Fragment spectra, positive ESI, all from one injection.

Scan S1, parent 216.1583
57.070 229 C4H9+
69.070 168 C5H9+
79.054 190 C6H7+
81.069 55 C6H9+
85.064 646 C5H9O+
86.096 67
93.069 81 C7H9+
95.085 48 C7H11+
97.064 208 C6H9O+
107.085 71 C8H11+
111.116 59 C8H15+
121.100 63
125.059 48
135.116 490 C10H15+ (loss of CH7NO3)
153.127 408 C10H17O+ (loss of CH5NO2)
156.138 99 C9H18NO+ (loss of C2H4O2)
163.111 105 C11H15O+ (loss of 2 H2O + NH3)
163.147 64
181.121 1000 C11H17O2+ (loss of H2O + NH3)
184.132 234 C10H18NO2+ (loss of CH4O)
189.090 59
199.132 936 C11H19O3+ (loss of NH3)
What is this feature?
Ion formula C11H22NO3+; adduct and structure open. Confidence 1.00. Retention 390 s.

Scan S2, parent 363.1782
93.069 112 C7H9+
95.085 121 C7H11+
107.085 137 C8H11+
109.064 112 C7H9O+
123.080 135 C8H11O+
145.100 122 C11H13+
164.069 188
173.095 114 C12H13O+
219.100 148 C13H15O3+
243.137 133 C16H19O2+
257.152 184 C17H21O2+
259.131 118 C16H19O3+
261.111 197 C15H17O4+
267.137 150 C18H19O2+ (loss of C2H8O4)
285.147 290 C18H21O3+ (loss of C2H6O3)
287.126 256 C17H19O4+ (loss of C3H8O2)
299.163 230 C19H23O3+ (loss of CH2O2 + H2O)
303.158 251 C18H23O4+ (loss of C2H4O2)
317.173 158 C19H25O4+ (loss of CH2O2)
327.158 199 C20H23O4+ (loss of 2 H2O)
345.168 477 C20H25O5+ (loss of H2O)
363.178 1000 C20H27O6+ precursor
Identity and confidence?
Ion formula C20H27O6+; adduct and structure open. Confidence 1.00. Retention 386 s.

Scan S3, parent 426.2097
95.085 175 C7H11+
109.101 178 C8H13+
123.080 195 C8H11O+
149.095 201 C10H13O+
177.090 195 C11H13O2+
285.147 250 C18H21O3+
299.126 191 C18H19O4+
299.162 191 C19H23O3+
303.157 282 C18H23O4+
313.141 391 C19H21O4+
317.174 179
327.156 239 C20H23O4+ (loss of CH9NO4)
331.152 495 C19H23O5+ (loss of C2H9NO3)
345.167 537 C20H25O5+ (loss of CH7NO3)
349.163 339 C19H25O6+ (loss of C2H7NO2)
359.147 456 C20H23O6+ (loss of CH9NO2)
363.178 538 C20H27O6+ (loss of CH5NO2)
373.161 462 C21H25O6+ (loss of 2 H2O + NH3)
377.157 439 C20H25O7+ (loss of CH7NO)
391.172 1000 C21H27O7+ (loss of H2O + NH3)
409.185 566 C21H29O8+ (loss of NH3)
426.211 229 C21H32NO8+ precursor
Identity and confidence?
C21H32NO8+; most likely C21H28O8 as [M+NH4]+. No structure assigned. Confidence 0.96. Retention 389 s.

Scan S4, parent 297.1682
107.085 212 C8H11+
109.064 228 C7H9O+
113.059 243 C6H9O2+
119.085 177 C9H11+
121.100 194
123.080 201 C8H11O+
149.059 362 C9H9O2+
169.085 219 C9H13O3+
173.131 191 C13H17+
177.090 172 C11H13O2+
183.116 213 C14H15+
191.142 188 C13H19O+
197.080 204 C10H13O4+
201.126 593 C14H17O+ (loss of C2H8O4)
219.137 500 C14H19O2+ (loss of C2H6O3)
229.121 235 C15H17O2+ (loss of CH8O3)
233.152 200 C15H21O2+ (loss of CH2O2 + H2O)
237.147 263 C14H21O3+ (loss of C2H4O2)
247.131 1000 C15H19O3+ (loss of CH6O2)
261.147 225 C16H21O3+ (loss of 2 H2O)
265.142 331 C15H21O4+ (loss of CH4O)
279.157 279 C16H23O4+ (loss of H2O)
What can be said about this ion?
Ion formula C16H25O5+; adduct and structure open. Confidence 1.00. Retention 388 s.

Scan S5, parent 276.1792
69.033 81 C4H5O+
95.085 104 C7H11+
97.064 44 C6H9O+
113.059 73 C6H9O2+
121.100 46
125.059 49 C7H9O2+
131.085 56 C10H11+
135.116 48 C10H15+
139.111 166 C9H15O+
145.100 64 C11H13+
147.116 39
149.095 40 C10H13O+
163.111 202 C11H15O+
167.106 178 C10H15O2+
173.095 31
181.121 161 C11H17O2+ (loss of C2H9NO3)
183.100 31
191.106 239 C12H15O2+ (loss of CH11NO3)
209.116 770 C12H17O3+ (loss of CH9NO2)
227.126 1000 C12H19O4+ (loss of CH7NO)
241.142 479 C13H21O4+ (loss of H2O + NH3)
244.168 290
Best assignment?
Ion formula C13H26NO5+; adduct and structure open. Confidence 1.00. Retention 388 s.

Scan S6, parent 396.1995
121.101 154
241.121 190
255.136 211 C17H19O2+
259.132 172 C16H19O3+
269.152 157 C18H21O2+
273.147 213 C17H21O3+
283.132 248 C18H19O3+
287.162 179 C18H23O3+
297.147 185 C19H21O3+ (loss of CH9NO4)
301.142 427 C18H21O4+ (loss of C2H9NO3)
315.158 460 C19H23O4+ (loss of CH7NO3)
319.152 315 C18H23O5+ (loss of C2H7NO2)
329.136 268 C19H21O5+ (loss of CH9NO2)
333.168 477 C19H25O5+ (loss of CH5NO2)
343.152 416 C20H23O5+ (loss of 2 H2O + NH3)
343.189 201
347.148 343 C19H23O6+ (loss of CH7NO)
361.124 165
361.163 1000 C20H25O6+ (loss of H2O + NH3)
361.200 170
379.135 154
379.173 858 C20H27O7+ (loss of NH3)
Annotation?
C20H30NO7+; most likely C20H26O7 as [M+NH4]+. No structure assigned. Confidence 0.95. Retention 388 s.

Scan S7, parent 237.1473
107.085 221 C8H11+
111.043 714 C6H7O2+
119.085 274 C9H11+
121.100 319
123.080 229 C8H11O+
131.085 245 C10H11+
135.080 272 C9H11O+
137.095 455 C9H13O+
145.100 213 C11H13+ (loss of C3H8O3)
149.095 264 C10H13O+ (loss of C4H8O2)
159.116 481 C12H15+ (loss of C2H6O3)
163.074 253 C10H11O2+ (loss of C4H10O)
163.111 202 C11H15O+ (loss of C3H6O2)
173.132 196 C13H17+ (loss of CH2O2 + H2O)
177.090 455 C11H13O2+ (loss of C3H8O)
177.126 347 C12H17O+ (loss of C2H4O2)
179.106 823 C11H15O2+ (loss of C3H6O)
191.106 958
201.126 212 C14H17O+ (loss of 2 H2O)
219.100 203
219.136 581 C14H19O2+ (loss of H2O)
237.146 1000 C14H21O3+ precursor
What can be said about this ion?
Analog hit: Walleminone | C=C1CC(O)C(O)C(C)C(=O)CC2C1CC2(C)C | [M+H-H2O]+ | delta +1.9793 | +O -CH2. Ion formula C14H21O3+. The formula is firmer than the structure. Possibly an in-source product of S4. Retention 389 s.

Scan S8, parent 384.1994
59.049 215 C3H7O+
99.043 209 C5H7O2+
123.080 199 C8H11O+
151.074 353 C9H11O2+
229.121 176
243.137 262 C16H19O2+
247.131 201 C15H19O3+
271.132 341 C17H19O3+
275.126 205 C16H19O4+
289.143 421
303.158 434 C18H23O4+ (loss of CH7NO3)
307.116 204 C16H19O6+ (loss of C3H11NO)
307.153 284 C17H23O5+ (loss of C2H7NO2)
317.137 377 C18H21O5+ (loss of CH9NO2)
321.169 561
331.153 493 C19H23O5+ (loss of 2 H2O + NH3)
331.189 227
335.148 423
349.163 1000 C19H25O6+ (loss of H2O + NH3)
349.200 301
367.136 246
367.174 817
What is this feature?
C19H30NO7+; most likely C19H26O7 as [M+NH4]+. No structure assigned. Confidence 0.95. Retention 390 s.

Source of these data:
Listed for the study as a whole: environmental samples, Synechococcus
Instrument: Q Exactive Plus
Preparation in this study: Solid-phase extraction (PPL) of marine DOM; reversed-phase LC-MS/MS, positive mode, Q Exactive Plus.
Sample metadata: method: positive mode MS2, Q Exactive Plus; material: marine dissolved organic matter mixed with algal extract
Dataset: DOM Inter-Laboratory-LCMS-2021-Lab030
